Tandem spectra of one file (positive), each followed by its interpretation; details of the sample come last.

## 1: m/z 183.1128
121.0764   0.01
123.0922   0.09 (C7H11N2+ loss of C2H4O2)
135.0921   0.11 (C8H11N2+ loss of CH4O2)
139.0869   0.03 (C7H11N2O+ loss of C2H4O)
165.1026   0.70 (C9H13N2O+ loss of H2O)
183.1131   1.00 (precursor)
Annotation?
Ion formula C9H15N2O2+; adduct and structure open. Estimated probability 0.99. Retention time: 547 s.

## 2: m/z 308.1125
87.0444   0.06 (C4H7O2+)
109.0286   0.07 (C6H5O2+ loss of C9H13NO4)
145.0290   0.08 (C9H5O2+ loss of C6H13NO4)
162.0550   0.06 (C9H8NO2+ loss of C6H10O4)
177.0552   1.00 (C10H9O3+ loss of C5H9NO3)
194.0812   0.06 (C10H12NO3+ loss of C5H6O3)
208.0610   0.10 (C10H10NO4+ loss of C5H8O2)
213.0913   0.08 (C14H13O2+ loss of CH5NO4)
218.0816   0.07 (C12H12NO3+ loss of C3H6O3)
222.0916   0.06
244.0971   0.12 (C14H14NO3+ loss of CH2O2 + H2O)
262.1079   0.07 (C14H16NO4+ loss of CH2O2)
290.1017   0.17
290.1399   0.07
Identity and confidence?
Likely formula C15H17NO6 ([M+H]+, ion C15H18NO6+). Estimated probability 0.84. Retention time: 548 s.

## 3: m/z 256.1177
81.0342   0.05 (C5H5O+ loss of C7H13NO4)
86.0972   0.10 (C5H12N+ loss of C7H6O5)
125.0238   1.00 (C6H5O3+ loss of C6H13NO2)
142.0505   0.06 (C6H8NO3+ loss of C6H10O2)
154.0503   0.33 (C7H8NO3+ loss of C5H10O2)
178.1064   0.05
182.0972   0.07
196.1142   0.04
210.1130   0.86 (C11H16NO3+ loss of CH2O2)
214.0868   0.03
228.1025   0.11
238.1048   0.04
238.1281   0.03
256.1194   0.14 (precursor)
Best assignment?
Likely formula C12H17NO5 ([M+H]+, ion C12H18NO5+). Class: Carboxylic acids and derivatives. Estimated probability 1.00. Retention time: 551 s.

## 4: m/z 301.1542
70.0659   0.11 (C4H8N+)
84.0815   0.08 (C5H10N+)
86.0972   0.13 (C5H12N+)
120.0811   0.10 (C8H10N+ loss of C9H11NO3)
154.0867   0.65 (C8H12NO2+ loss of C9H9NO)
192.1388   0.16 (C12H18NO+ loss of C5H3NO2)
193.1470   0.08
204.0426   0.10
238.1467   0.22 (C16H18N2+•)
239.1526   0.08
253.0984   0.12 (C15H13N2O2+ loss of C2H8O)
255.1715   0.12
283.0704   0.12
301.1562   1.00 (precursor)
Identity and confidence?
Ion formula C17H21N2O3+; adduct and structure open. Estimated probability 0.99. Retention time: 552 s.

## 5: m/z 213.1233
70.0659   0.05 (C4H8N+ loss of C6H9NO3)
72.0816   0.08 (C4H10N+ loss of C6H7NO3)
86.0972   0.06 (C5H12N+ loss of C5H5NO3)
135.0921   0.24 (C8H11N2+ loss of C2H6O3)
140.1439   0.04
147.0921   0.02 (C9H11N2+ loss of CH6O3)
149.1079   0.08 (C9H13N2+ loss of CH2O2 + H2O)
151.0867   0.03 (C8H11N2O+ loss of C2H6O2)
165.1028   0.03 (C9H13N2O+ loss of CH4O2)
168.1387   0.04
177.1028   0.47 (C10H13N2O+ loss of 2 H2O)
185.1655   0.05
195.1133   0.39 (C10H15N2O2+ loss of H2O)
213.1240   1.00 (precursor)
What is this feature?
Ion formula C10H17N2O3+; adduct and structure open. Estimated probability 1.00. Retention time: 553 s.

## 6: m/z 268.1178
69.0706   0.30 (C5H9+ loss of C8H9NO5)
70.0657   0.34 (C4H8N+ loss of C9H10O5)
86.0972   0.96 (C5H12N+ loss of C8H6O5)
109.0286   0.30 (C6H5O2+ loss of C7H13NO3)
142.1222   0.27
152.1072   0.69 (C9H14NO+ loss of C4H4O4)
156.0658   0.45 (C7H10NO3+ loss of C6H8O2)
180.1024   0.65 (C10H14NO2+ loss of C3H4O3)
208.0973   1.00 (C11H14NO3+ loss of C2H4O2)
212.0561   0.78 (C9H10NO5+ loss of C4H8)
222.1129   0.96 (C12H16NO3+ loss of CH2O2)
222.1488   0.47
226.1080   0.95 (C11H16NO4+ loss of C2H2O)
250.1446   0.47
Best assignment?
Ion formula C13H18NO5+; adduct and structure open. Estimated probability 1.00. Retention time: 553 s.

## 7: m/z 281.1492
72.0816   0.47 (C4H10N+)
86.0973   0.19 (C5H12N+ loss of C9H9NO4)
154.0875   0.08 (C8H12NO2+ loss of C6H9NO2)
156.1392   0.08 (C9H18NO+ loss of C5H3NO3)
168.0660   0.21 (C8H10NO3+ loss of C6H11NO)
175.1237   0.08 (C11H15N2+ loss of C3H6O4)
182.0819   0.09 (C9H12NO3+ loss of C5H9NO)
191.1186   0.27 (C11H15N2O+ loss of C3H6O3)
203.1180   0.09 (C12H15N2O+ loss of C2H6O3)
221.1293   0.30 (C12H17N2O2+ loss of C2H4O2)
240.1238   0.12 (C12H18NO4+ loss of C2H3N)
263.1398   0.21 (C14H19N2O3+ loss of H2O)
263.1756   0.14
281.1512   1.00 (precursor)
Which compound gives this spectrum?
Ion formula C14H21N2O4+; adduct and structure open. Estimated probability 0.97. Retention time: 553 s.

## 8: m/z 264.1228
70.0659   0.15 (C4H8N+ loss of C10H10O4)
71.0500   0.08 (C4H7O+ loss of C10H11NO3)
99.0447   1.00 (C5H7O2+ loss of C9H11NO2)
120.0813   0.57 (C8H10N+ loss of C6H8O4)
125.0240   0.21 (C6H5O3+ loss of C8H13NO)
166.0867   0.37 (C9H12NO2+ loss of C5H6O2)
168.1025   0.24 (C9H14NO2+ loss of C5H4O2)
189.0548   0.09 (C11H9O3+ loss of C3H9NO)
216.1025   0.30 (C13H14NO2+ loss of CH4O2)
217.1102   0.24 (C13H15NO2+•)
218.0820   0.13 (C12H12NO3+ loss of C2H6O)
246.0402   0.11
246.1125   0.11
264.1239   0.34 (precursor)
Annotation?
Ion formula C14H18NO4+; adduct and structure open. Estimated probability 1.00. Retention time: 554 s.

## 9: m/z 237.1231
135.0922   0.18 (C8H11N2+ loss of C4H6O3)
147.0921   0.19 (C9H11N2+ loss of C3H6O3)
149.1079   0.12 (C9H13N2+ loss of C3H4O3)
159.0923   0.34 (C10H11N2+ loss of C2H6O3)
177.1029   0.88 (C10H13N2O+ loss of C2H4O2)
187.0241   0.13
189.1028   0.11 (C11H13N2O+ loss of CH4O2)
192.1018   0.05 (C11H14NO2+ loss of CH3NO)
193.1337   0.08 (C11H17N2O+ loss of CO2)
195.1136   0.40 (C10H15N2O2+ loss of C2H2O)
209.1286   0.06 (C11H17N2O2+ loss of CO)
219.1164   0.07
219.1508   0.18
237.1237   1.00 (precursor)
What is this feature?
Likely formula C12H16N2O3 ([M+H]+, ion C12H17N2O3+). Estimated probability 0.84. Retention time: 554 s.

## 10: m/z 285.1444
70.0659   0.16 (C4H8N+)
72.0816   0.15 (C4H10N+)
82.0661   0.13 (C5H8N+)
86.0972   0.21 (C5H12N+ loss of C8H9NO5)
111.0559   0.18 (C5H7N2O+ loss of C8H14O4)
144.1024   0.22 (C7H14NO2+ loss of C6H7NO3)
168.1025   0.36 (C9H14NO2+ loss of C4H7NO3)
175.0874   0.22 (C10H11N2O+ loss of C3H10O4)
208.0970   0.14 (C11H14NO3+ loss of C2H7NO2)
212.0559   0.63 (C9H10NO5+ loss of C4H11N)
240.1243   0.27 (C12H18NO4+ loss of CH3NO)
245.1287   0.15
253.0862   0.46
268.1196   1.00 (C13H18NO5+ loss of NH3)
Annotation?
Ion formula C13H21N2O5+; adduct and structure open. Estimated probability 0.96. Retention time: 554 s.

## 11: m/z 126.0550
53.0394   0.03
55.0187   0.04 (C3H3O+ loss of C3H5NO)
71.0500   0.05 (C4H7O+ loss of C2HNO)
80.0502   0.04 (C5H6N+ loss of CH2O2)
81.0343   0.05 (C5H5O+ loss of CH3NO)
81.0706   0.04
98.0608   0.02
99.0446   0.02
108.0450   1.00 (C6H6NO+ loss of H2O)
109.0291   0.07 (C6H5O2+ loss of NH3)
109.0483   0.02
109.0654   0.04
126.0555   0.45 (precursor)
Identity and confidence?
Ion formula C6H8NO2+; adduct and structure open. Estimated probability 1.00. Retention time: 554 s.

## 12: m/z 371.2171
70.0659   0.19 (C4H8N+)
72.0816   0.22 (C4H10N+)
86.0971   0.34 (C5H12N+)
97.0289   0.14 (C5H5O2+)
116.0711   0.21 (C5H10NO2+)
140.0711   0.32 (C7H10NO2+)
141.0749   0.17
194.1177   0.22 (C11H16NO2+ loss of C7H15NO4)
212.1287   0.66 (C11H18NO3+ loss of C7H13NO3)
227.1763   1.00 (C12H23N2O2+ loss of C6H8O4)
243.0771   0.20
325.1198   0.14
325.2131   0.31 (C17H29N2O4+ loss of CH2O2)
335.1978   0.51 (C18H27N2O4+ loss of 2 H2O)
What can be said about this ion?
Likely formula C18H30N2O6 ([M+H]+, ion C18H31N2O6+). Estimated probability 0.82. Retention time: 554 s.

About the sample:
Source given for the study: cereal vinegar sediment (food)
MS platform: Q Exactive HF-X
Material: cereal vinegar sediment
Extract: 80% methanol
Method: positive mode, HSS T3, Q Exactive HF-X
Title: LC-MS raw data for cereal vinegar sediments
Keywords: cereal vinegar sediment, LC-MS
Accession: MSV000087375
